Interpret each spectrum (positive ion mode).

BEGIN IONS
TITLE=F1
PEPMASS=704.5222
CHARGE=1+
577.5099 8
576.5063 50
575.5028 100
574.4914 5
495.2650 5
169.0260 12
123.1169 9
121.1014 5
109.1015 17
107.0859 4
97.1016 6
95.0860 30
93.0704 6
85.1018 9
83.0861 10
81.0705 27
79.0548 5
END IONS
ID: Ion formula C38H75NO8P+; adduct and structure open. Likely class: Glycerophospholipids. Estimated probability 0.97. tR 370 s.
Assigned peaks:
  575.5028 C37H67O4+
  169.0260 C4H10O5P+
  123.1169 C9H15+
  121.1014 C9H13+
  109.1015 C8H13+
  107.0859 C8H11+
  97.1016 C7H13+
  95.0860 C7H11+
  93.0704 C7H9+
  85.1018 C6H13+
  83.0861 C6H11+
  81.0705 C6H9+
  79.0548 C6H7+

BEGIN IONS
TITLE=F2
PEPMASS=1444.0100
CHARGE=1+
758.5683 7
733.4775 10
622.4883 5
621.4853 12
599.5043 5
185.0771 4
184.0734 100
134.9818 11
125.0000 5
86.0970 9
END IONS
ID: Unassigned. tR 374 s.

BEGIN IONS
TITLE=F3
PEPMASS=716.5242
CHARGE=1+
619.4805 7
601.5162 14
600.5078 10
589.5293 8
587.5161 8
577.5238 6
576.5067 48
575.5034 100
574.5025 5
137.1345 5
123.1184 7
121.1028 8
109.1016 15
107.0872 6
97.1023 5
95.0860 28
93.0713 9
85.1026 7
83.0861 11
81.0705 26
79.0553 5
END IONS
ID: Level 3: PE 34:2 | C39H74NO8P | [M+H]+. tR 384 s.
Assigned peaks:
  587.5161 C35H72O4P+
  577.5238 C37H69O4+
  575.5034 C37H67O4+
  109.1016 C8H13+
  97.1023 C7H13+
  95.0860 C7H11+
  83.0861 C6H11+
  81.0705 C6H9+
  79.0553 C6H7+

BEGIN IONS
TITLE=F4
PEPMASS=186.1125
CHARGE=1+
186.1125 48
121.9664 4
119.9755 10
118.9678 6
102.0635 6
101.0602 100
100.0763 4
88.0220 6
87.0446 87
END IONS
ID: Ion formula C9H16NO3+; adduct and structure open. Estimated probability 0.99. tR 372 s.
Assigned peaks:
  186.1125 C9H16NO3+ precursor
  101.0602 C5H9O2+ (loss of C4H7NO)
  100.0763 C5H10NO+ (loss of C4H6O2)
  87.0446 C4H7O2+ (loss of C5H9NO)

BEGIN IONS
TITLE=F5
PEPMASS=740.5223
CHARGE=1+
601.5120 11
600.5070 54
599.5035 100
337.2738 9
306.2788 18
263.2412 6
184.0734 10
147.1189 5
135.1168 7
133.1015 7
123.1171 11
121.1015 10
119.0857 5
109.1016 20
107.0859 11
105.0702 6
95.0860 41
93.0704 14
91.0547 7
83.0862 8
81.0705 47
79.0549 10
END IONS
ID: Ion formula C41H75NO8P+; adduct and structure open. Likely class: Glycerophospholipids. Estimated probability 1.00. tR 370 s.
Assigned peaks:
  599.5035 C39H67O4+
  337.2738 C21H37O3+
  306.2788 C20H36NO+
  184.0734 C5H15NO4P+
  135.1168 C10H15+
  133.1015 C10H13+
  123.1171 C9H15+
  121.1015 C9H13+
  119.0857 C9H11+
  109.1016 C8H13+
  107.0859 C8H11+
  105.0702 C8H9+
  95.0860 C7H11+
  93.0704 C7H9+
  91.0547 C7H7+
  83.0862 C6H11+
  81.0705 C6H9+
  79.0549 C6H7+

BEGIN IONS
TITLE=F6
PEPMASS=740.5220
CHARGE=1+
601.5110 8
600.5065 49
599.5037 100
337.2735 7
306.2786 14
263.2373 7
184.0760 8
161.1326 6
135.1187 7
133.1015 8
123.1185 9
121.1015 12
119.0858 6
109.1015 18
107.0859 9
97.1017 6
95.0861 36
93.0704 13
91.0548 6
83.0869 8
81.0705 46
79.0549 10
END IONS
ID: Ion formula C41H75NO8P+; adduct and structure open. Likely class: Glycerophospholipids. Estimated probability 1.00. tR 382 s.
Assigned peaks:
  599.5037 C39H67O4+
  337.2735 C21H37O3+
  306.2786 C20H36NO+
  263.2373 C18H31O+
  184.0760 C12H10NO+
  161.1326 C12H17+
  133.1015 C10H13+
  121.1015 C9H13+
  119.0858 C9H11+
  109.1015 C8H13+
  107.0859 C8H11+
  97.1017 C7H13+
  95.0861 C7H11+
  93.0704 C7H9+
  91.0548 C7H7+
  81.0705 C6H9+
  79.0549 C6H7+

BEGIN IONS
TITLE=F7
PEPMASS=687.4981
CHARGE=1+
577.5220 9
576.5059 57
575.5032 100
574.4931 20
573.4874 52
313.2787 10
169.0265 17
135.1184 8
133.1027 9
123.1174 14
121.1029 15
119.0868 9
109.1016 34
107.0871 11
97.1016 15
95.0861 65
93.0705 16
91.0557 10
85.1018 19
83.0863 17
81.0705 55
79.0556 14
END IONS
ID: Likely formula C38H71O8P ([M+H]+, ion C38H72O8P+). Likely class: Glycerophospholipids. Estimated probability 0.96. tR 368 s.
Structure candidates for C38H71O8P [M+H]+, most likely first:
  CCCCCC=CCC=CCCCCCCCC(=O)OC(COC(=O)CCCCCCCCCCCCCCC)COP(=O)(O)OC 30%
  CCCCCC=CCC=CCCCCCCCC(=O)OCC(COP(=O)(O)OC)OC(=O)CCCCCCCCCCCCCCC (in silico) 5%
  none of these 65%
Assigned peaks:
  577.5220 C37H69O4+
  575.5032 C37H67O4+
  573.4874 C37H65O4+
  169.0265 C4H10O5P+
  123.1174 C9H15+
  119.0868 C9H11+
  109.1016 C8H13+
  97.1016 C7H13+
  95.0861 C7H11+
  93.0705 C7H9+
  85.1018 C6H13+
  83.0863 C6H11+
  81.0705 C6H9+

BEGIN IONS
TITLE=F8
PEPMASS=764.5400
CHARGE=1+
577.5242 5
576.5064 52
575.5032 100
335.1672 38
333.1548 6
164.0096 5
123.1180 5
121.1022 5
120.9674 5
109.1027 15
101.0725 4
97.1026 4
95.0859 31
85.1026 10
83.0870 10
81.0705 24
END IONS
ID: PG 34:2, C40H75O10P, [M+NH4]+; phosphatidylglycerol (or its isomer BMP) by its class-specific fragments. tR 387 s.
Assigned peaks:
  577.5242 C37H69O4+
  575.5032 C37H67O4+
  335.1672 C22H23O3+
  123.1180 C9H15+
  121.1022 C9H13+
  97.1026 C7H13+
  95.0859 C7H11+
  81.0705 C6H9+

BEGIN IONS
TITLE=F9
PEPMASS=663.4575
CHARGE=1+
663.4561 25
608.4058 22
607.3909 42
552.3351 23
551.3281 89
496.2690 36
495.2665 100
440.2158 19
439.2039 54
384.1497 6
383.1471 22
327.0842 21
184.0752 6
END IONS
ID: Level 2: Tris(2,4-di-tert-butylphenyl)phosphate | C42H63O4P | [M+H]+ | CC(C)(C)c1ccc(OP(=O)(Oc2ccc(C(C)(C)C)cc2C(C)(C)C)Oc2ccc(C(C)(C)C)cc2C(C)(C)C)c(C(C)(C)C)c1. Class: Organic acids and derivatives / Organic phosphoric acids and derivatives. tR 379 s.
Assigned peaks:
  663.4561 C42H64O4P+ precursor
  607.3909 C38H56O4P+ (loss of C4H8)
  552.3351 C34H49O4P+•
  551.3281 C34H48O4P+
  495.2665 C30H40O4P+
  439.2039 C26H32O4P+

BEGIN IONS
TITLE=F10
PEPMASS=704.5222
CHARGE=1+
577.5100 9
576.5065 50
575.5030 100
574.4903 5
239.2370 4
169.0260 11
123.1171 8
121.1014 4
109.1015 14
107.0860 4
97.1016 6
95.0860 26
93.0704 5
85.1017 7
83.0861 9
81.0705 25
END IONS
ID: Ion formula C38H75NO8P+; adduct and structure open. Estimated probability 1.00. tR 376 s.
Assigned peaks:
  575.5030 C37H67O4+
  239.2370 C16H31O+
  169.0260 C4H10O5P+
  123.1171 C9H15+
  121.1014 C9H13+
  109.1015 C8H13+
  107.0860 C8H11+
  97.1016 C7H13+
  95.0860 C7H11+
  93.0704 C7H9+
  85.1017 C6H13+
  83.0861 C6H11+
  81.0705 C6H9+

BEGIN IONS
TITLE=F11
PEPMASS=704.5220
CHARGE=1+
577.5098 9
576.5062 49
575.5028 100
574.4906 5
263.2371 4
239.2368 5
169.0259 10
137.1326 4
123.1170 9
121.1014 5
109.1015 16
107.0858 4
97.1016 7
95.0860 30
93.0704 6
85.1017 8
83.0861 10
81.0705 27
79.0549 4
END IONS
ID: Ion formula C38H75NO8P+; adduct and structure open. Likely class: Glycerophospholipids. Estimated probability 1.00. tR 388 s.
Assigned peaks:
  575.5028 C37H67O4+
  263.2371 C18H31O+
  239.2368 C16H31O+
  169.0259 C4H10O5P+
  137.1326 C10H17+
  123.1170 C9H15+
  121.1014 C9H13+
  109.1015 C8H13+
  107.0858 C8H11+
  97.1016 C7H13+
  95.0860 C7H11+
  93.0704 C7H9+
  85.1017 C6H13+
  83.0861 C6H11+
  81.0705 C6H9+
  79.0549 C6H7+

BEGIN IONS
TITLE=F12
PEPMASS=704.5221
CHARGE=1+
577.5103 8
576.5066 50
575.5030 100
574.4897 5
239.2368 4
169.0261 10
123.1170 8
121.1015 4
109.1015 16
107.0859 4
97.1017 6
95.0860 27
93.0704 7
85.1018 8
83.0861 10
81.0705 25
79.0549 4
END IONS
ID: Ion formula C38H75NO8P+; adduct and structure open. Likely class: Glycerophospholipids. Estimated probability 0.97. tR 382 s.
Assigned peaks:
  575.5030 C37H67O4+
  239.2368 C16H31O+
  169.0261 C4H10O5P+
  123.1170 C9H15+
  121.1015 C9H13+
  109.1015 C8H13+
  107.0859 C8H11+
  97.1017 C7H13+
  95.0860 C7H11+
  93.0704 C7H9+
  85.1018 C6H13+
  83.0861 C6H11+
  81.0705 C6H9+
  79.0549 C6H7+

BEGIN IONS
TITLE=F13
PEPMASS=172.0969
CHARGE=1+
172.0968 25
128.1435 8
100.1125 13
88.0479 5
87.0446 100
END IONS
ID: Ion formula C8H14NO3+; adduct and structure open. Estimated probability 0.99. tR 371 s.
Assigned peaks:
  172.0968 C8H14NO3+ precursor
  100.1125 C6H14N+ (loss of C2O3)
  87.0446 C4H7O2+ (loss of C4H7NO)

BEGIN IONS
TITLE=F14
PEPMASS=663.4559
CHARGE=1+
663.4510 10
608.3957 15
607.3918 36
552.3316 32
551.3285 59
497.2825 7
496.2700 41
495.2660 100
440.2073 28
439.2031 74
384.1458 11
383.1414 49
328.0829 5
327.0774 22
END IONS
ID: Level 2: Tris(2,4-di-tert-butylphenyl)phosphate | C42H63O4P | [M+H]+ | CC(C)(C)c1ccc(OP(=O)(Oc2ccc(C(C)(C)C)cc2C(C)(C)C)Oc2ccc(C(C)(C)C)cc2C(C)(C)C)c(C(C)(C)C)c1. tR 372 s.
Assigned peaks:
  663.4510 C42H64O4P+ precursor
  607.3918 C38H56O4P+ (loss of C4H8)
  551.3285 C34H48O4P+
  495.2660 C30H40O4P+
  439.2031 C26H32O4P+
  383.1414 C22H24O4P+
  327.0774 C18H16O4P+

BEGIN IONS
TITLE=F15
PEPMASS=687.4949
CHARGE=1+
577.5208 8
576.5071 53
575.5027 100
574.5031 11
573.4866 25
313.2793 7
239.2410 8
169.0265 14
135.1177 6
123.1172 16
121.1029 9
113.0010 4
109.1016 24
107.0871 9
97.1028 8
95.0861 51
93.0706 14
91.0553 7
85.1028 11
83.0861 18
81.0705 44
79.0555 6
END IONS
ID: Likely formula C38H71O8P ([M+H]+, ion C38H72O8P+). Likely class: Glycerophospholipids. Estimated probability 0.96. tR 382 s.
Structure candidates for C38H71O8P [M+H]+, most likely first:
  CCCCCC=CCC=CCCCCCCCC(=O)OC(COC(=O)CCCCCCCCCCCCCCC)COP(=O)(O)OC 30%
  CCCCCC=CCC=CCCCCCCCC(=O)OCC(COP(=O)(O)OC)OC(=O)CCCCCCCCCCCCCCC (in silico) 5%
  none of these 65%
Assigned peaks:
  577.5208 C37H69O4+
  575.5027 C37H67O4+
  573.4866 C37H65O4+
  169.0265 C4H10O5P+
  135.1177 C10H15+
  123.1172 C9H15+
  113.0010 CH6O4P+
  109.1016 C8H13+
  95.0861 C7H11+
  93.0706 C7H9+
  91.0553 C7H7+
  83.0861 C6H11+
  81.0705 C6H9+
  79.0555 C6H7+

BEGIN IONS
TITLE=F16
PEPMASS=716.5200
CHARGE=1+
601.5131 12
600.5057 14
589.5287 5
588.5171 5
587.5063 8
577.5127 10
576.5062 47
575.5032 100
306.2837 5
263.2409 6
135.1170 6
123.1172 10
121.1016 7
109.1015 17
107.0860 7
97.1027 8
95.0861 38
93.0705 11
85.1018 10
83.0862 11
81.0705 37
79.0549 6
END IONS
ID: Lipid: PE 34:2 (C39H74NO8P, [M+H]+). tR 366 s.
Assigned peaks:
  588.5171 C34H71NO4P+
  587.5063 C38H67O4+
  575.5032 C37H67O4+
  135.1170 C10H15+
  123.1172 C9H15+
  121.1016 C9H13+
  109.1015 C8H13+
  107.0860 C8H11+
  95.0861 C7H11+
  93.0705 C7H9+
  85.1018 C6H13+
  83.0862 C6H11+
  81.0705 C6H9+
  79.0549 C6H7+

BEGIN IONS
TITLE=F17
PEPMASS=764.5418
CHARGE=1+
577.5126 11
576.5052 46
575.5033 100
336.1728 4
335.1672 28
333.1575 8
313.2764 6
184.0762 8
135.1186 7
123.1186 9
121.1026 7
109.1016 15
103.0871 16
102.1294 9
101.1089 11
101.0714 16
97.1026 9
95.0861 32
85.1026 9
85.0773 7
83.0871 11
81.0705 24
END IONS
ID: phosphatidylglycerol (or its isomer BMP); PG 34:2; C40H75O10P; [M+NH4]+. Sum composition; the individual chains are not resolved. tR 367 s.
Assigned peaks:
  575.5033 C37H67O4+
  335.1672 C22H23O3+
  313.2764 C19H37O3+
  121.1026 C9H13+
  109.1016 C8H13+
  95.0861 C7H11+
  81.0705 C6H9+

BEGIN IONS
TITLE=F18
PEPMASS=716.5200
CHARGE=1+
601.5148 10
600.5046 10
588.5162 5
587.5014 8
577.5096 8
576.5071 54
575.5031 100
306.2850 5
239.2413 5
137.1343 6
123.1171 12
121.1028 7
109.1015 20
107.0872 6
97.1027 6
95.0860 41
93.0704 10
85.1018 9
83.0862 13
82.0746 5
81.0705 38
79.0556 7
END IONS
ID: [M+H]+ of PE 34:2, C39H74NO8P (rule-based lipid annotation). Sum composition; the individual chains are not resolved. tR 373 s.
Assigned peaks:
  600.5046 C38H66NO4+
  588.5162 C34H71NO4P+
  575.5031 C37H67O4+
  123.1171 C9H15+
  109.1015 C8H13+
  95.0860 C7H11+
  93.0704 C7H9+
  85.1018 C6H13+
  83.0862 C6H11+
  81.0705 C6H9+

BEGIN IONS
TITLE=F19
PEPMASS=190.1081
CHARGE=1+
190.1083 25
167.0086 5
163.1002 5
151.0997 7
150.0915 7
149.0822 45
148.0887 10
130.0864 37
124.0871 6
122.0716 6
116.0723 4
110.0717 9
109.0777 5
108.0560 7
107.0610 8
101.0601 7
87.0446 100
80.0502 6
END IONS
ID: Ion formula C8H16NO4+; adduct and structure open. Estimated probability 0.91. tR 386 s.
Assigned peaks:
  190.1083 C8H16NO4+ precursor
  149.0822 C6H13O4+ (loss of C2H3N)
  130.0864 C6H12NO2+ (loss of C2H4O2)
  101.0601 C5H9O2+ (loss of C3H7NO2)
  87.0446 C4H7O2+
  80.0502 C5H6N+

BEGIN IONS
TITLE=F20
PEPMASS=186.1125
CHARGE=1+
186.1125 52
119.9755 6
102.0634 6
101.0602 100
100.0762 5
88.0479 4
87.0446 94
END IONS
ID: Ion formula C9H16NO3+; adduct and structure open. Estimated probability 0.99. tR 378 s.
Assigned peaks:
  186.1125 C9H16NO3+ precursor
  101.0602 C5H9O2+ (loss of C4H7NO)
  100.0762 C5H10NO+ (loss of C4H6O2)
  87.0446 C4H7O2+ (loss of C5H9NO)

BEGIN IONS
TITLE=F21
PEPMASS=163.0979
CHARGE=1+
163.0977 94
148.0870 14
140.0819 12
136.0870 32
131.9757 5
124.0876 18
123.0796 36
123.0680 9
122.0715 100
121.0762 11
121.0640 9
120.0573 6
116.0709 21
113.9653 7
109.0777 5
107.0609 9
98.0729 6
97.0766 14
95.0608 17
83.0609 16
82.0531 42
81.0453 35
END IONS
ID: Ion formula C8H11N4+; adduct and structure open. Estimated probability 1.00. tR 386 s.
Assigned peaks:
  163.0977 C8H11N4+ precursor
  136.0870 C7H10N3+ (loss of HCN)
  124.0876 C6H10N3+ (loss of C2HN)
  123.0796 C6H9N3+•
  122.0715 C6H8N3+ (loss of C2H3N)
  121.0762 C7H9N2+ (loss of CH2N2)
  107.0609 C6H7N2+ (loss of C2H4N2)
  97.0766 C5H9N2+ (loss of C3H2N2)
  95.0608 C5H7N2+ (loss of C3H4N2)
  83.0609 C4H7N2+ (loss of C4H4N2)
  81.0453 C4H5N2+ (loss of C4H6N2)

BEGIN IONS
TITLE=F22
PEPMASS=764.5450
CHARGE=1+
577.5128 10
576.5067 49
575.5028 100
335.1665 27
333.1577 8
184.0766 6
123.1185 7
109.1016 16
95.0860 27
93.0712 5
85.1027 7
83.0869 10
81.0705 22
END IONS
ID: Level 3: PG 34:2 | C40H75O10P | [M+NH4]+. tR 376 s.
Assigned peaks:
  575.5028 C37H67O4+
  335.1665 C22H23O3+
  184.0766 C12H10NO+
  109.1016 C8H13+
  95.0860 C7H11+
  93.0712 C7H9+
  81.0705 C6H9+

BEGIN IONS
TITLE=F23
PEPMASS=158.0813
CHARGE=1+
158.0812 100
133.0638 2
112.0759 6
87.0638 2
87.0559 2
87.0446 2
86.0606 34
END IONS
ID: Ion formula C7H12NO3+; adduct and structure open. Estimated probability 1.00. tR 383 s.
Assigned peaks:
  158.0812 C7H12NO3+ precursor
  112.0759 C6H10NO+ (loss of CH2O2)
  87.0446 C4H7O2+ (loss of C3H5NO)
  86.0606 C4H8NO+ (loss of C3H4O2)

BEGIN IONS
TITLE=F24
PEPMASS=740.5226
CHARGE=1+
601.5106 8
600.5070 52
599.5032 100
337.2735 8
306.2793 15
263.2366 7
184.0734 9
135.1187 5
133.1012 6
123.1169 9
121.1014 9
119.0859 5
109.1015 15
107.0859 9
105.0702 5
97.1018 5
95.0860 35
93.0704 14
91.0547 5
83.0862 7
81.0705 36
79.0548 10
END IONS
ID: Ion formula C41H75NO8P+; adduct and structure open. Likely class: Glycerophospholipids. Estimated probability 1.00. tR 376 s.
Assigned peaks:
  599.5032 C39H67O4+
  337.2735 C21H37O3+
  306.2793 C20H36NO+
  263.2366 C18H31O+
  184.0734 C5H15NO4P+
  133.1012 C10H13+
  123.1169 C9H15+
  121.1014 C9H13+
  119.0859 C9H11+
  109.1015 C8H13+
  107.0859 C8H11+
  105.0702 C8H9+
  97.1018 C7H13+
  95.0860 C7H11+
  93.0704 C7H9+
  91.0547 C7H7+
  83.0862 C6H11+
  81.0705 C6H9+
  79.0548 C6H7+

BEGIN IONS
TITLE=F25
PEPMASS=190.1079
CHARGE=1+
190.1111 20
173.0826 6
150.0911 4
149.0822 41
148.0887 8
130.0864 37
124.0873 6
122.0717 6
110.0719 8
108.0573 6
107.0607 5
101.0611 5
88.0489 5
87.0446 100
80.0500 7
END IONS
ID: Ion formula C8H16NO4+; adduct and structure open. Estimated probability 0.91. tR 377 s.
Assigned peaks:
  173.0826 C8H13O4+ (loss of NH3)
  149.0822 C6H13O4+ (loss of C2H3N)
  130.0864 C6H12NO2+ (loss of C2H4O2)
  101.0611 C5H9O2+ (loss of C3H7NO2)
  87.0446 C4H7O2+
  80.0500 C5H6N+

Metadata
Mass spectrometer: Q-Exactive
This injection: method: Q-Exactive LC-MS/MS; run type: blank
Dataset: 3D-Maize I
